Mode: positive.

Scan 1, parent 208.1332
208.133 100 precursor
135.044 83 C8H7O2+
100.076 10 C5H10NO+
Interpretation: Ion formula C12H18NO2+; adduct and structure open. Confidence 1.00. Retention 404 s.

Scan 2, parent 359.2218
359.223 100 precursor
197.132 83 C15H17+
257.190 83 C18H25O+
299.201 83 C20H27O2+
239.143 64 C17H19O+
171.117 49 C13H15+
211.148 47 C16H19+
281.190 47 C20H25O+
123.080 42 C8H11O+
215.143 37 C15H19O+
239.179 37 C18H23+
199.112 35 C14H15O+
183.117 34 C14H15+
221.133 34
159.117 29 C12H15+
187.111 28 C13H15O+
213.127 28 C15H17O+
229.159 27 C16H21O+
169.101 27 C13H13+
241.159 27 C17H21O+
111.081 24 C7H11O+
157.101 21 C12H13+
155.086 21 C12H11+
85.065 18 C5H9O+
173.132 18 C13H17+
201.127 18 C14H17O+
185.132 18 C14H17+
257.154 18 C17H21O2+
Interpretation: Ion formula C22H31O4+; adduct and structure open. Confidence 1.00. Retention 404 s.

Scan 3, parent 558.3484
99.044 100 C5H7O2+
89.060 70 C4H9O2+
133.086 50 C6H13O3+
99.080 23 C6H11O+
177.112 11 C8H17O4+
87.044 11 C4H7O2+
81.070 10 C6H9+
541.322 8 C25H49O12+
143.107 7 C8H15O2+
303.181 7 C15H27O6+
215.128 5 C11H19O4+
347.207 5
187.133 5 C10H19O3+
117.055 4 C5H9O3+
231.159 3
239.149 3
131.070 3
391.233 3
Interpretation: Likely formula C25H48O12 ([M+NH4]+, ion C25H52NO12+). Confidence 0.99. Retention 405 s.

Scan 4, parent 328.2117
140.107 100 C8H14NO+
158.118 31 C8H16NO2+
154.123 13 C9H16NO+
95.086 11 C7H11+
292.191 8 C17H26NO3+
97.101 7 C7H13+
293.139 7
172.133 5 C9H18NO2+
311.149 4
123.081 4
293.175 3
265.144 3
Interpretation: Ion formula C17H30NO5+; adduct and structure open. Confidence 1.00. Retention 406 s.

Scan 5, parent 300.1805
283.154 100 C15H23O5+
265.144 76 C15H21O4+
223.133 36 C13H19O3+
225.112 30 C12H17O4+
247.133 23 C15H19O3+
181.086 19 C10H13O3+
205.122 16 C13H17O2+
207.102 14 C12H15O3+
107.086 13 C8H11+
219.138 10 C14H19O2+
137.096 9 C9H13O+
123.081 9 C8H11O+
113.060 8 C6H9O2+
181.122 8 C11H17O2+
155.107 7 C9H15O2+
213.076 7 C10H13O5+
229.123 7 C15H17O2+
95.086 7 C7H11+
125.096 7 C8H13O+
85.028 7 C4H5O2+
163.112 6 C11H15O+
179.107 6 C11H15O2+
139.075 6 C8H11O2+
153.091 6 C9H13O2+
99.044 6 C5H7O2+
145.101 6 C11H13+
177.128 6 C12H17O+
159.117 6 C12H15+
Interpretation: Likely formula C15H22O5 ([M+NH4]+, ion C15H26NO5+). Confidence 0.98. Retention 406 s.

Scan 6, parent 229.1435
109.101 100 C8H13+
229.144 45 precursor
173.117 24 C9H17O3+
155.107 18 C9H15O2+
119.086 13 C9H11+
81.070 10 C6H9+
137.096 10 C9H13O+
95.086 9 C7H11+
91.054 6 C7H7+
111.080 6 C7H11O+
83.086 5 C6H11+
93.070 5 C7H9+
103.039 5 C4H7O3+
85.065 4
107.085 3
133.101 3
Interpretation: Likely formula C12H20O4 ([M+H]+, ion C12H21O4+). Confidence 0.91. Retention 406 s.

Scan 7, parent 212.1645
149.133 100 C11H17+
212.164 89 precursor
166.159 74 C11H20N+
81.070 73 C6H9+
93.070 68 C7H9+
159.117 60 C12H15+
107.086 40 C8H11+
83.086 37 C6H11+
135.117 34 C10H15+
177.127 30 C12H17O+
95.086 29 C7H11+
150.063 23
121.101 21 C9H13+
79.054 21 C6H7+
97.065 21 C6H9O+
194.154 20 C12H20NO+
133.101 20 C10H13+
167.143 18 C11H19O+
111.080 17 C7H11O+
195.138 17 C12H19O2+
131.086 17 C10H11+
117.070 16 C9H9+
91.054 16 C7H7+
109.101 11 C8H13+
184.170 10 C11H22NO+
100.076 10 C5H10NO+
85.065 9 C5H9O+
95.049 9 C6H7O+
Interpretation: Ion formula C12H22NO2+; adduct and structure open. Confidence 1.00. Retention 408 s.

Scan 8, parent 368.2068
333.170 100 C19H25O5+
351.180 68 C19H27O6+
315.159 51 C19H23O4+
287.164 46 C18H23O3+
351.143 44
333.133 40
305.175 38 C18H25O4+
305.138 31 C17H21O5+
269.154 23 C18H21O2+
259.169 21 C17H23O2+
287.128 19 C17H19O4+
245.154 16 C16H21O2+
273.148 16 C17H21O3+
315.196 16
145.101 15 C11H13+
187.148 15 C14H19+
259.134 15 C16H19O3+
333.206 14
291.159 14 C17H23O4+
171.117 13 C13H15+
107.085 13 C8H11+
231.137 13 C15H19O2+
217.123 12 C14H17O2+
201.127 12 C14H17O+
135.081 11 C9H11O+
203.107 11 C13H15O2+
227.143 11 C16H19O+
241.122 11 C16H17O2+
Interpretation: Likely formula C19H26O6 ([M+NH4]+, ion C19H30NO6+). Confidence 0.98. Retention 409 s.

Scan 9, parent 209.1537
109.101 100 C8H13+
149.096 23 C10H13O+
121.101 22 C9H13+
191.143 18 C13H19O+
151.112 18 C10H15O+
149.132 13 C11H17+
107.085 13 C8H11+
133.101 11 C10H13+
93.070 10 C7H9+
173.133 10 C13H17+
191.107 10
209.154 8 precursor
163.112 8 C11H15O+
81.070 8 C6H9+
99.080 7 C6H11O+
145.101 7 C11H13+
135.080 7 C9H11O+
95.086 7 C7H11+
131.086 6 C10H11+
99.044 6 C5H7O2+
105.070 6 C8H9+
113.060 5 C6H9O2+
139.112 5 C9H15O+
109.065 5 C7H9O+
127.112 5 C8H15O+
123.080 5 C8H11O+
111.044 5 C6H7O2+
125.060 4 C7H9O2+
Interpretation: Ion formula C13H21O2+; adduct and structure open. Confidence 1.00. Retention 409 s.

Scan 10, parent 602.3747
99.044 100 C5H7O2+
89.060 77 C4H9O2+
133.086 58 C6H13O3+
99.080 21 C6H11O+
87.044 13 C4H7O2+
177.112 13 C8H17O4+
81.070 9 C6H9+
143.107 7 C8H15O2+
585.349 6 C27H53O13+
303.180 6 C15H27O6+
347.207 5
117.055 5 C5H9O3+
391.233 5
239.149 4 C10H23O6+
215.128 4
143.070 3
187.133 3
131.070 3
Interpretation: Likely formula C27H52O13 ([M+NH4]+, ion C27H56NO13+). Confidence 1.00. Retention 410 s.

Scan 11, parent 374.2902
85.029 100 C4H5O2+
374.290 81 precursor
297.206 19 C17H29O4+
195.174 10 C13H23O+
177.164 9 C13H21+
97.101 4
144.102 3
Interpretation: acylcarnitine; CAR 13:0;O; C20H39NO5; [M+H]+. Retention 411 s.

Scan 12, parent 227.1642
109.101 100 C8H13+
149.133 20 C11H17+
133.101 18 C10H13+
127.112 16 C8H15O+
121.101 15 C9H13+
191.143 14 C13H19O+
100.112 12
107.086 11 C8H11+
173.133 11 C13H17+
123.080 8 C8H11O+
93.070 7 C7H9+
151.112 6 C10H15O+
85.065 6 C5H9O+
135.080 5
209.154 5 C13H21O2+
95.086 4 C7H11+
109.065 4 C7H9O+
147.117 4
81.070 4
97.065 4
83.049 4
169.086 3
131.086 3
Interpretation: Likely formula C13H22O3 ([M+H]+, ion C13H23O3+). Confidence 0.91. Retention 411 s.

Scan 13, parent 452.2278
114.091 100
417.192 73
371.186 46 C22H27O5+
399.180 44 C23H27O6+
435.209 41
416.964 36
389.200 31
353.175 30 C22H25O4+
107.085 21 C8H11+
357.170 19 C21H25O5+
389.158 19
381.166 18
89.060 18 C4H9O2+
121.101 18 C9H13+
417.150 17
435.158 17
325.180 17 C21H25O3+
343.191 17 C21H27O4+
135.080 16 C9H11O+
311.165 16 C20H23O3+
228.160 16 C12H22NO3+
229.123 15 C15H17O2+
339.160 15 C21H23O4+
149.096 15 C10H13O+
123.080 15 C8H11O+
95.086 14 C7H11+
375.181 14 C21H27O6+
145.101 14 C11H13+
Interpretation: Ion formula C23H34NO8+; adduct and structure open. Confidence 0.97. Retention 411 s.

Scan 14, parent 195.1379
137.096 100 C9H13O+
121.101 70 C9H13+
195.138 39 precursor
177.127 34 C12H17O+
149.133 23 C11H17+
135.117 22 C10H15+
119.086 20 C9H11+
107.086 17 C8H11+
93.070 17 C7H9+
159.117 15 C12H15+
109.101 14 C8H13+
111.080 13 C7H11O+
85.065 12 C5H9O+
135.081 7 C9H11O+
95.086 7 C7H11+
177.091 6
149.096 6 C10H13O+
81.070 5 C6H9+
109.065 4 C7H9O+
153.091 4 C9H13O2+
133.101 4 C10H13+
95.049 4 C6H7O+
121.065 4 C8H9O+
131.086 4
153.127 4
105.070 4
79.054 4
89.060 4
Interpretation: Ion formula C12H19O2+; adduct and structure open. Confidence 1.00. Retention 412 s.

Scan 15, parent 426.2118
391.175 100 C21H27O7+
345.170 56 C20H25O5+
409.188 55
363.181 50 C20H27O6+
373.164 47 C21H25O6+
327.159 34 C20H23O4+
373.202 25
299.164 24 C19H23O3+
331.154 24 C19H23O5+
377.158 22
313.143 20 C19H21O4+
243.138 20 C16H19O2+
317.175 19 C19H25O4+
285.149 19 C18H21O3+
327.197 19
303.160 18 C18H23O4+
257.154 17 C17H21O2+
349.165 17 C19H25O6+
391.135 17
109.065 16 C7H9O+
355.154 16 C21H23O5+
107.086 16 C8H11+
121.101 16 C9H13+
363.142 16
345.207 16
281.153 15 C19H21O2+
109.101 15 C8H13+
355.193 14
Interpretation: Likely formula C21H28O8 ([M+NH4]+, ion C21H32NO8+). Confidence 0.96. Retention 413 s.

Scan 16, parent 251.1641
99.044 100 C5H7O2+
109.065 25 C7H9O+
233.153 23 C15H21O2+
151.112 22 C10H15O+
123.080 21 C8H11O+
175.112 17 C12H15O+
107.086 11 C8H11+
233.118 10
135.117 10 C10H15+
123.117 9 C9H15+
193.122 9 C12H17O2+
135.080 8 C9H11O+
251.165 8 precursor
95.086 7 C7H11+
173.132 7 C13H17+
215.143 7 C15H19O+
133.101 7 C10H13+
147.117 7 C11H15+
145.101 6 C11H13+
105.070 6 C8H9+
93.070 6 C7H9+
191.143 6 C13H19O+
119.086 6 C9H11+
109.101 6 C8H13+
121.101 5 C9H13+
215.107 5
187.112 5 C13H15O+
131.086 5 C10H11+
Interpretation: Ion formula C15H23O3+; adduct and structure open. Confidence 1.00. Retention 413 s.

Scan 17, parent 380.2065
115.075 100 C6H11O2+
345.170 58 C20H25O5+
363.181 54 C20H27O6+
299.164 25 C19H23O3+
281.190 25
97.065 24 C6H9O+
327.159 24 C20H23O4+
317.175 23 C19H25O4+
363.143 21
271.169 13 C18H23O2+
345.133 13
317.138 12 C18H21O5+
380.212 11
281.154 10 C19H21O2+
285.149 10 C18H21O3+
99.044 9 C5H7O2+
257.154 9 C17H21O2+
303.159 9 C18H23O4+
107.086 7 C8H11+
145.101 7 C11H13+
271.134 7 C17H19O3+
171.117 7 C13H15+
213.128 6 C15H17O+
159.117 6 C12H15+
157.101 6 C12H13+
197.133 6 C15H17+
95.049 6 C6H7O+
225.129 6
Interpretation: Likely formula C20H26O6 ([M+NH4]+, ion C20H30NO6+). Confidence 0.97. Retention 413 s.
Candidates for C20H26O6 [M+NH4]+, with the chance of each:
  19% Enmein, C=C1C(=O)C23CC1CCC2C12COC(O)C1C(C)(C)C(O)CC2OC3=O
  4% CC1CC2OC(=O)C3(C)C(=O)CCC(C)(C23)C1(O)CCC1C=COC1=O
  77% other

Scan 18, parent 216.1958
163.148 100 C12H19+
181.159 49 C12H21O+
83.086 45 C6H11+
97.101 38 C7H13+
107.086 33 C8H11+
81.070 32 C6H9+
121.101 28 C9H13+
198.185 23 C12H24NO+
95.086 23 C7H11+
111.080 18 C7H11O+
97.065 18 C6H9O+
93.070 16 C7H9+
125.096 16
135.117 11 C10H15+
109.101 10 C8H13+
216.196 10 precursor
123.117 8 C9H15+
139.112 8 C9H15O+
114.091 7 C6H12NO+
100.076 7 C5H10NO+
79.054 6 C6H7+
85.065 5 C5H9O+
199.169 5 C12H23O2+
115.075 4 C6H11O2+
86.060 4
85.101 3
83.049 3
128.107 3
Interpretation: Ion formula C12H26NO2+; adduct and structure open. Confidence 1.00. Retention 414 s.

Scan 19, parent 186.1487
81.070 100 C6H9+
123.117 34 C9H15+
133.101 32 C10H13+
85.065 32 C5H9O+
151.112 21 C10H15O+
169.122 17 C10H17O2+
109.101 14 C8H13+
91.054 12 C7H7+
107.086 7 C8H11+
186.149 5 precursor
83.086 5 C6H11+
105.070 5 C8H9+
79.054 4 C6H7+
95.086 4
93.070 3
Interpretation: Ion formula C10H20NO2+; adduct and structure open. Confidence 1.00. Retention 415 s.

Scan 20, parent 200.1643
200.164 100 precursor
133.101 57 C10H13+
81.070 43 C6H9+
91.054 37 C7H7+
151.112 35 C10H15O+
109.101 35 C8H13+
168.138 27 C10H18NO+
123.117 22 C9H15+
107.086 21 C8H11+
105.070 20 C8H9+
93.070 12 C7H9+
168.074 10
148.112 10 C10H14N+
150.128 9 C10H16N+
144.102 8 C7H14NO2+
79.054 8 C6H7+
95.086 7 C7H11+
85.065 6 C5H9O+
109.065 5 C7H9O+
183.138 5 C11H19O2+
83.086 5 C6H11+
100.076 4 C5H10NO+
84.081 4 C5H10N+
97.065 4 C6H9O+
83.049 3 C5H7O+
121.101 3 C9H13+
128.951 3
95.049 2 C6H7O+
Interpretation: Ion formula C11H22NO2+; adduct and structure open. Confidence 1.00. Retention 415 s.

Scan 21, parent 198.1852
163.148 100 C12H19+
198.186 91 precursor
83.086 72 C6H11+
181.159 54 C12H21O+
107.086 53 C8H11+
81.070 50 C6H9+
95.086 49 C7H11+
97.101 47 C7H13+
97.065 45 C6H9O+
120.089 43
93.070 40 C7H9+
181.086 33
180.146 31
121.101 29 C9H13+
135.117 25 C10H15+
109.101 25 C8H13+
114.091 24 C6H12NO+
100.076 24 C5H10NO+
138.100 23
111.080 22 C7H11O+
124.084 22
125.096 18 C8H13O+
124.076 18
110.104 17
96.089 17
124.047 17
142.050 17
122.105 16
Interpretation: Ion formula C12H24NO+; adduct and structure open. Confidence 1.00. Retention 416 s.

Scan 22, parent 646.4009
99.044 100 C5H7O2+
89.060 63 C4H9O2+
133.086 44 C6H13O3+
99.080 17 C6H11O+
87.044 10 C4H7O2+
177.112 9 C8H17O4+
143.107 8 C8H15O2+
81.070 8 C6H9+
215.128 7 C11H19O4+
187.133 5 C10H19O3+
117.055 4 C5H9O3+
629.373 4
143.070 4
Interpretation: Likely formula C29H56O14 ([M+NH4]+, ion C29H60NO14+). Confidence 0.99. Retention 418 s.
Candidates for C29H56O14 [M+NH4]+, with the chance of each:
  21% C#CCOCCOCCOCCOCCOCCOCCOCCOCCOCCOCCOCCOCCOCCO
  79% other

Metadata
Source given for the study: environmental samples
Acquired on: Q Exactive
Study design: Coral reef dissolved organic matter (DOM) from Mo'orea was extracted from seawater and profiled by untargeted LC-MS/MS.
Material: seawater DOM (PPL extract)
Setting: coral reef, Mo'orea
Method: Q Exactive LC-MS/MS, PPL extract
Dataset: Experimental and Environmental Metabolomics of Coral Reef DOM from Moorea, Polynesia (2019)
